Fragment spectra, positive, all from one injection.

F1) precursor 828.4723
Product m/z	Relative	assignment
83.0492	39	C5H7O+
85.0649	10	C5H9O+
88.0756	9	C4H10NO+
96.0663	4
109.0648	100	C7H9O+
169.1325	5
174.1119	9	C8H16NO3+
221.1062	7
238.0513	5
385.9311	5
556.4111	5
667.1057	5
Annotation: The ion is C42H70NO15+. Class: Carboxylic acids and derivatives.

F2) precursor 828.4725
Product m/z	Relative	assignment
58.0654	5	C3H8N+
71.0492	8	C4H7O+
73.0522	3
79.0543	10	C6H7+
81.0699	21	C6H9+
83.0491	100	C5H7O+
85.0284	7	C4H5O2+
85.0648	6	C5H9O+
88.0758	7	C4H10NO+
109.0649	4
127.0752	5	C7H11O2+
Annotation: The ion is C42H70NO15+. Class: Carboxylic acids and derivatives.

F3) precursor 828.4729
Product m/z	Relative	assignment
81.0698	6	C6H9+
83.0492	22	C5H7O+
85.0648	13	C5H9O+
88.0756	8	C4H10NO+
98.0967	3
109.0648	100	C7H9O+
174.1120	5	C8H16NO3+
194.2015	4
203.8194	3
221.1115	3
512.6198	3
659.3450	3
712.1037	4
Annotation: The ion is C42H70NO15+. Class: Carboxylic acids and derivatives.

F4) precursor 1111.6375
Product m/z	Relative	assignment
83.0493	13	C5H7O+
98.0600	4
98.0962	4
126.0913	7	C7H12NO+
126.1281	5	C8H16N+
144.1018	100	C7H14NO2+
154.1225	9	C9H16NO+
172.1329	32	C9H18NO2+
1009.6140	2
Annotation: The ion is C54H91N6O18+. Class: Carboxylic acids and derivatives.

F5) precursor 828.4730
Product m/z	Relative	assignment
83.0490	26	C5H7O+
109.0648	100	C7H9O+
174.1136	31
185.0254	4
260.1030	5
265.7244	5
304.2520	11
Annotation: The ion is C42H70NO15+. Class: Carboxylic acids and derivatives.
